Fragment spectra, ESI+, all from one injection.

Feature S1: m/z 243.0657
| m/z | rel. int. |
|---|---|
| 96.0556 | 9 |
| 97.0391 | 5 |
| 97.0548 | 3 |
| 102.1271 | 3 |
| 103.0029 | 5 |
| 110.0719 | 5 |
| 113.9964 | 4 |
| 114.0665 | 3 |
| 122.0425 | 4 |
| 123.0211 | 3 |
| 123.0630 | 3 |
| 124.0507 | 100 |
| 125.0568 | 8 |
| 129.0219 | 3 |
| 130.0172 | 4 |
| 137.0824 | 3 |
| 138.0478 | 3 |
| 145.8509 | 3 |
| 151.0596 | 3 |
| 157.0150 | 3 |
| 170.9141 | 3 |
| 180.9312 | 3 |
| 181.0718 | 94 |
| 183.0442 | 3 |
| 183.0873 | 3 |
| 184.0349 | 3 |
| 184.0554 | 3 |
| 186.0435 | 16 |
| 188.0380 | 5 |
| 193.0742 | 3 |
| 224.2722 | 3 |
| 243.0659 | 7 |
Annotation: Tentative: 7-(2-Chloroethyl)theophylline (C9H11ClN4O2, [M+H]+), Cn1c(=O)c2c(ncn2CCCl)n(C)c1=O, or a close isomer. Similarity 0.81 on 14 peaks. It comes off at 224 s.
Assigned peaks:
  243.0659 = precursor
  193.0742 = C8H9N4O2+ loss of CH3Cl
  186.0435 = C7H9ClN3O+ loss of C2H3NO
  183.0873 = C7H11N4O2+ loss of C2HCl
  181.0718 = C7H9N4O2+ loss of C2H3Cl
  157.0150 = C6H6ClN2O+ loss of C3H6N2O
  137.0824 = C6H9N4+
  130.0172 = C4H5ClN3+
  124.0507 = C5H6N3O+
  110.0719 = C5H8N3+
  97.0391 = C4H5N2O+
  96.0556 = C4H6N3+

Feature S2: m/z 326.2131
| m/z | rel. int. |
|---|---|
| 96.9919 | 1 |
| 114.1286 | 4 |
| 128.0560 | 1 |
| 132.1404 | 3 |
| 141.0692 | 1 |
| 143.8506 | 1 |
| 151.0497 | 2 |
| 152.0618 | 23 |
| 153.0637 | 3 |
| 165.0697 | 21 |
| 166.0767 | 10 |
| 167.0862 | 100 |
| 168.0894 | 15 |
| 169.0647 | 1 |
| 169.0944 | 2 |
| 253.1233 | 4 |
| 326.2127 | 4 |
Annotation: The ion is C21H28NO2+. It comes off at 245 s.
Assigned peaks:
  326.2127 = precursor
  253.1233 = C17H17O2+ loss of C4H11N
  167.0862 = C13H11+
  165.0697 = C13H9+
  114.1286 = C7H16N+

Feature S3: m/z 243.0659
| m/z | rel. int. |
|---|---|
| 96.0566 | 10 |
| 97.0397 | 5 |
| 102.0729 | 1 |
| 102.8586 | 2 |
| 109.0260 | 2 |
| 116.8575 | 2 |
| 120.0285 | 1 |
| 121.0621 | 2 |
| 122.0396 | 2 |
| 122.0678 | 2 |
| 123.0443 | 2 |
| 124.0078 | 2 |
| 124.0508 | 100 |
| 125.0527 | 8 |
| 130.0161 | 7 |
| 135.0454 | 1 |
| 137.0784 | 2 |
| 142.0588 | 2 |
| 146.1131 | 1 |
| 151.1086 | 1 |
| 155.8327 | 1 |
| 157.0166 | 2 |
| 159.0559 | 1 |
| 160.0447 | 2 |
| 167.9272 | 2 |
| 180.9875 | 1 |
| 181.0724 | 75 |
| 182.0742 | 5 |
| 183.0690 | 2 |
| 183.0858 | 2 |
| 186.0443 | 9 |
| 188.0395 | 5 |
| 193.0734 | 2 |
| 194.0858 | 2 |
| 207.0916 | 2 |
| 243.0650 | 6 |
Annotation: [M+H]+ of 7-(2-Chloroethyl)theophylline (C9H11ClN4O2); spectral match. Cn1c(=O)c2c(ncn2CCCl)n(C)c1=O No standard was run, so an isomer is possible. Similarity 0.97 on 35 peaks. It comes off at 222 s.
Assigned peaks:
  243.0650 = precursor
  193.0734 = C8H9N4O2+ loss of CH3Cl
  186.0443 = C7H9ClN3O+ loss of C2H3NO
  181.0724 = C7H9N4O2+ (piece *n1cnc2c1c(=O)n(C)c(=O)n2C)
  157.0166 = C6H6ClN2O+ loss of C3H6N2O
  130.0161 = C4H5ClN3+
  124.0508 = C5H6N3O+
  97.0397 = C4H5N2O+
  96.0566 = C4H6N3+

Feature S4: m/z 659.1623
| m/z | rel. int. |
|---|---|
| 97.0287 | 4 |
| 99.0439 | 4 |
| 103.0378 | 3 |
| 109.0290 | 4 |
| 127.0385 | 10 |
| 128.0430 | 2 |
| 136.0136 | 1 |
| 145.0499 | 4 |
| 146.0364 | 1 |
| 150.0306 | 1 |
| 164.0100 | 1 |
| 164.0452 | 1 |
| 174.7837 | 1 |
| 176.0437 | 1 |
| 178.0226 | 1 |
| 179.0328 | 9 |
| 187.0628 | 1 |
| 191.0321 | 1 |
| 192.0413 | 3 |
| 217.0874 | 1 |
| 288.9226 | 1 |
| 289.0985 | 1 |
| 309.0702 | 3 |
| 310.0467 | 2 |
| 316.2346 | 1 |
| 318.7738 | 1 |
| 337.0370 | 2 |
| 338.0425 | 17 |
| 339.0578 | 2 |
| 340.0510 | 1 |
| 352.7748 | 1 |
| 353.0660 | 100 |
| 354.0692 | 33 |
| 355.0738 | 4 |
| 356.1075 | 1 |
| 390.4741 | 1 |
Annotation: [M+H]+ of Rutarensin (C31H30O16); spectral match. OC(C)(CC(=O)O)CC(=O)OCC1OC(Oc2cc3oc(=O)c(Oc4ccc5ccc(=O)oc5c4)cc3cc2OC)C(O)C(O)C1O Stereochemistry is not determined. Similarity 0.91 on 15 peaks. It comes off at 246 s.
Assigned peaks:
  353.0660 = C19H13O7+
  187.0628 = C8H11O5+
  179.0328 = C9H7O4+
  145.0499 = C6H9O4+
  127.0385 = C6H7O3+
  109.0290 = C6H5O2+
  103.0378 = C4H7O3+
  99.0439 = C5H7O2+
  97.0287 = C5H5O2+

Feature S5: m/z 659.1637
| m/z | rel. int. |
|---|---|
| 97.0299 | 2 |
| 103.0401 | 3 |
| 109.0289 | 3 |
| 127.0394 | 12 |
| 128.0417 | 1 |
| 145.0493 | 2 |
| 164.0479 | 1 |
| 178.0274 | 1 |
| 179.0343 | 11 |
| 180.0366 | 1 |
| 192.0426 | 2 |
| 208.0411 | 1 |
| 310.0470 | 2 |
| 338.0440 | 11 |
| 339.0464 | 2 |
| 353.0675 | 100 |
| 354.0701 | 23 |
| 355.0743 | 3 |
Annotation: C31H30O16, seen as [M+H]+. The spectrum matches Rutarensin, COc1cc2cc(Oc3ccc4ccc(=O)oc4c3)c(=O)oc2cc1OC1OC(COC(=O)CC(C)(O)CC(=O)O)C(O)C(O)C1O (MSI level 2). A positional isomer or stereoisomer could give the same spectrum. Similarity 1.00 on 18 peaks. It comes off at 248 s.
Assigned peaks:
  353.0675 = C19H13O7+
  179.0343 = C9H7O4+
  145.0493 = C6H9O4+
  127.0394 = C6H7O3+
  109.0289 = C6H5O2+
  103.0401 = C4H7O3+
  97.0299 = C5H5O2+

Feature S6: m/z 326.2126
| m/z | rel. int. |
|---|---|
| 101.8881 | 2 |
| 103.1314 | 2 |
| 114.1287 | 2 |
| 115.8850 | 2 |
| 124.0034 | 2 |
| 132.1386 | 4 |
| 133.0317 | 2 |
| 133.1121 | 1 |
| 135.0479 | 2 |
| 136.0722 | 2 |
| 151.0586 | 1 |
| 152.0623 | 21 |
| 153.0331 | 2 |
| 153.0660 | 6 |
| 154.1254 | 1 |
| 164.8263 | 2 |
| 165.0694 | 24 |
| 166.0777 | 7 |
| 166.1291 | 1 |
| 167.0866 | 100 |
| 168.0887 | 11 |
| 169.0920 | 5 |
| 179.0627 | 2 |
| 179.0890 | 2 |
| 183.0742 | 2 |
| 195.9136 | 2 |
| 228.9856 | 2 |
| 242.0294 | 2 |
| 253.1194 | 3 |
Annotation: The ion is C21H28NO2+. It comes off at 239 s.
Assigned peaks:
  167.0866 = C13H11+
  165.0694 = C13H9+
  132.1386 = C7H18NO+

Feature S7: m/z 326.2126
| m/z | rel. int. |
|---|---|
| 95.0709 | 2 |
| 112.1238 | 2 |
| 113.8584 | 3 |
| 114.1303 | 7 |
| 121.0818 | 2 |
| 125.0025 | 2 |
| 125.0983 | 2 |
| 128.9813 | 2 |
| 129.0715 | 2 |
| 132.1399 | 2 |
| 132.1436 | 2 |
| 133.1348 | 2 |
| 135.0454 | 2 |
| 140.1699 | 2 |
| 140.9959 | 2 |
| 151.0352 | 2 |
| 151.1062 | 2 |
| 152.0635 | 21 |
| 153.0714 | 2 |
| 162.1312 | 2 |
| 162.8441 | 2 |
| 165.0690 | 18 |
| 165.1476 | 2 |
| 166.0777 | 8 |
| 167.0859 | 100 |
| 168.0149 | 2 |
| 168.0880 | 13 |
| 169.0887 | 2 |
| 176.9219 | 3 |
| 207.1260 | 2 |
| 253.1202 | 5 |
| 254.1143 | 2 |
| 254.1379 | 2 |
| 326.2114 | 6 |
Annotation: The ion is C21H28NO2+. It comes off at 238 s.
Assigned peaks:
  326.2114 = precursor
  253.1202 = C17H17O2+ loss of C4H11N
  167.0859 = C13H11+
  165.0690 = C13H9+

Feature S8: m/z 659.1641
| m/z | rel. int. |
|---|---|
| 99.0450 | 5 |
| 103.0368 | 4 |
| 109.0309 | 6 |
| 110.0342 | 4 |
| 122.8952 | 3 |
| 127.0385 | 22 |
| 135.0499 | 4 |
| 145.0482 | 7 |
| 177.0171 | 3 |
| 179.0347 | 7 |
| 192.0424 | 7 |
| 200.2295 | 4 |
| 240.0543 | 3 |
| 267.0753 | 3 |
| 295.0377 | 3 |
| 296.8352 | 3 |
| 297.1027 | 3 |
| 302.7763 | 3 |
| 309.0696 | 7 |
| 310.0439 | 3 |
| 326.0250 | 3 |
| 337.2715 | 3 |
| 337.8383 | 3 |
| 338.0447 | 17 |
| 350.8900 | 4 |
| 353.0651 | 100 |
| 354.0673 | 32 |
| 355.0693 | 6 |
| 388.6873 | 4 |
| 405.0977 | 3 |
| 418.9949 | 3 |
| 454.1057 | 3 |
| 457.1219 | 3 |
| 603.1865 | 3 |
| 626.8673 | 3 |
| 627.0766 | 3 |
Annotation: [M+H]+ of C31H30O16. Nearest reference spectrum Rutarensin, COc1cc2cc(Oc3ccc4ccc(=O)oc4c3)c(=O)oc2cc1OC1OC(COC(=O)CC(C)(O)CC(=O)O)C(O)C(O)C1O; the fit is partial, so an isomer is as likely. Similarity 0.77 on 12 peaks. It comes off at 236 s.
Assigned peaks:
  353.0651 = C19H13O7+
  179.0347 = C9H7O4+
  145.0482 = C6H9O4+
  127.0385 = C6H7O3+
  99.0450 = C5H7O2+

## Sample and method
Instrument: maXis
Preparation in this study: Compounds diluted from 10 mM DMSO stock to 10 µM in methanol; Kinetex C18 column, 7 min water-acetonitrile gradient with 0.1% formic acid; maXis qTOF, positive ESI, data-dependent MS/MS.
Sample metadata: material: natural product library compound MLS001047529; method: Bruker maXis qTOF, positive ESI, C18 reversed phase LC-MS/MS; run type: standard
Study: NIH Natural Products Library
